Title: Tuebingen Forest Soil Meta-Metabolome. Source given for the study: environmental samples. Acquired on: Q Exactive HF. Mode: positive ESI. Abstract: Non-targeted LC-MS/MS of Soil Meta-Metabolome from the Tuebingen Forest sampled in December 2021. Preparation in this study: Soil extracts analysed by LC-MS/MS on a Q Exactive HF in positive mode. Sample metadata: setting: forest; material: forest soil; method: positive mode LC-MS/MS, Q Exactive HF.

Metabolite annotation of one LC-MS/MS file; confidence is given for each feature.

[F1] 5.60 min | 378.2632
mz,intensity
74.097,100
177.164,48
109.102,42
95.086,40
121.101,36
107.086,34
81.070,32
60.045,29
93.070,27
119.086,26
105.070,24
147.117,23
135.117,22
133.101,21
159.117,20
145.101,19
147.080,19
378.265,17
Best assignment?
Ion formula C22H36NO4+; adduct and structure open.
Annotated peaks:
60.045 = C2H6NO+
74.097 = C4H12N+
81.070 = C6H9+
93.070 = C7H9+
95.086 = C7H11+
105.070 = C8H9+
107.086 = C8H11+
109.102 = C8H13+
119.086 = C9H11+
147.080 = C10H11O+
177.164 = C13H21+
378.265 = precursor

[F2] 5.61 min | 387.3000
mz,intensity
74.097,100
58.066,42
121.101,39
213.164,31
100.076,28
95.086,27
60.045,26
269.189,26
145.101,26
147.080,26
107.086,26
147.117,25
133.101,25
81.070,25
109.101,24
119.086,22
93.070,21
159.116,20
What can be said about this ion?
Ion formula C24H39N2O2+; adduct and structure open. Another ion of the same compound would help confirm this.
Annotated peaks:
58.066 = C3H8N+
60.045 = C2H6NO+
74.097 = C4H12N+
81.070 = C6H9+
93.070 = C7H9+
95.086 = C7H11+
100.076 = C5H10NO+
107.086 = C8H11+
109.101 = C8H13+
119.086 = C9H11+
147.080 = C10H11O+
213.164 = C16H21+

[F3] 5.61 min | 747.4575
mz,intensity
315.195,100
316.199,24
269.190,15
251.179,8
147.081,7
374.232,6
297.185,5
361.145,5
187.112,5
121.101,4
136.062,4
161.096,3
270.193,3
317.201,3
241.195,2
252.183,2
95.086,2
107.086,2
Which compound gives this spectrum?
Not annotated.

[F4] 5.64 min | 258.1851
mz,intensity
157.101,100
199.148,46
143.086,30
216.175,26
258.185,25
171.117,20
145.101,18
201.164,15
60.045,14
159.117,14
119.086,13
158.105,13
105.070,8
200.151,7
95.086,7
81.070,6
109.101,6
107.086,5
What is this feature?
Ion formula C17H24NO+; adduct and structure open.
Annotated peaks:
60.045 = C2H6NO+
81.070 = C6H9+
95.086 = C7H11+
105.070 = C8H9+
107.086 = C8H11+
109.101 = C8H13+
119.086 = C9H11+
143.086 = C11H11+
199.148 = C15H19+
201.164 = C15H21+
216.175 = C15H22N+
258.185 = precursor

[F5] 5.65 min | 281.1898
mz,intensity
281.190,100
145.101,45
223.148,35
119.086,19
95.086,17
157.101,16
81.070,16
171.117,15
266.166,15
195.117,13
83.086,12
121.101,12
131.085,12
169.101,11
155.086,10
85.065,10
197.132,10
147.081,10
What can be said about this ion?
Ion formula C20H25O+; adduct and structure open.
Annotated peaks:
81.070 = C6H9+
83.086 = C6H11+
85.065 = C5H9O+
95.086 = C7H11+
119.086 = C9H11+
147.081 = C10H11O+
155.086 = C12H11+
169.101 = C13H13+
195.117 = C15H15+
197.132 = C15H17+
223.148 = C17H19+
281.190 = precursor

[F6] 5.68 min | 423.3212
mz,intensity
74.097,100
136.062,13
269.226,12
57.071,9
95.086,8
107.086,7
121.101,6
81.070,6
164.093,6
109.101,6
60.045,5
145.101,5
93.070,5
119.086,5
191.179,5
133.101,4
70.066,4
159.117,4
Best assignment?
Ion formula C24H43N2O4+; adduct and structure open. Another ion of the same compound would help confirm this.
Annotated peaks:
57.071 = C4H9+
60.045 = C2H6NO+
70.066 = C4H8N+
74.097 = C4H12N+
81.070 = C6H9+
93.070 = C7H9+
95.086 = C7H11+
107.086 = C8H11+
109.101 = C8H13+
119.086 = C9H11+
191.179 = C14H23+

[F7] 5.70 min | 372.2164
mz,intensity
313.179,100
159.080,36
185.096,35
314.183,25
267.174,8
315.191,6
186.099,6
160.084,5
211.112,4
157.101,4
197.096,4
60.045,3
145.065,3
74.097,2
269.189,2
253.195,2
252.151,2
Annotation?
Ion formula C22H30NO4+; adduct and structure open.
Annotated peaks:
159.080 = C11H11O+
185.096 = C13H13O+
211.112 = C15H15O+
267.174 = C19H23O+
313.179 = C20H25O3+

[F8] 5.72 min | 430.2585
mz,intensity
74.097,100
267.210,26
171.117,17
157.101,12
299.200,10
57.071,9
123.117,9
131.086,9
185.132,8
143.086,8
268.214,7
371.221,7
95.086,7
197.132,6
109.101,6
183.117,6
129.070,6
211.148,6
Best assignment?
Formula only (level 4): ion C25H36NO5+; adduct uncertain.
Annotated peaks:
57.071 = C4H9+
74.097 = C4H12N+
95.086 = C7H11+
109.101 = C8H13+
129.070 = C10H9+
143.086 = C11H11+
183.117 = C14H15+
185.132 = C14H17+
197.132 = C15H17+
211.148 = C16H19+
267.210 = C20H27+
299.200 = C20H27O2+
371.221 = C23H31O4+

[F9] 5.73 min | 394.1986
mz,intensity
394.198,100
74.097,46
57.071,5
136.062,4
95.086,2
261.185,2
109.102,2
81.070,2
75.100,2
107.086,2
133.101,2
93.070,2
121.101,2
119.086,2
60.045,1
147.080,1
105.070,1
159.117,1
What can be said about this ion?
Ion formula C22H29NNaO4+; adduct and structure open. Another ion of the same compound would help confirm this.
Annotated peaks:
57.071 = C4H9+
74.097 = C4H12N+
81.070 = C6H9+
95.086 = C7H11+
109.102 = C8H13+
261.185 = C17H25O2+
394.198 = precursor

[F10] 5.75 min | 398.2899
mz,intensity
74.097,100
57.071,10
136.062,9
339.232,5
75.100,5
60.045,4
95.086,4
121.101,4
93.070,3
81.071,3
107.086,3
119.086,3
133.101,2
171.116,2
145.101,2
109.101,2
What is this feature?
Ion formula C22H40NO5+; adduct and structure open.
Annotated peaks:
57.071 = C4H9+
60.045 = C2H6NO+
74.097 = C4H12N+

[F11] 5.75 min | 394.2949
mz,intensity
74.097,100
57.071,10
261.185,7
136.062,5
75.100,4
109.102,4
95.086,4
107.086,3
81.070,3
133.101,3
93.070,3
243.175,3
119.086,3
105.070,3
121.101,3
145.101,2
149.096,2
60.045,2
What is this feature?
Ion formula C23H40NO4+; adduct and structure open.
Annotated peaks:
57.071 = C4H9+
74.097 = C4H12N+
109.102 = C8H13+
261.185 = C17H25O2+

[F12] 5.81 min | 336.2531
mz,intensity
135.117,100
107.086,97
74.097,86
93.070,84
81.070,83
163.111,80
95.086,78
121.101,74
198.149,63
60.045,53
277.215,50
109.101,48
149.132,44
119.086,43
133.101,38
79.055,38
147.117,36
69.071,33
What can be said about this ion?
Unassigned.
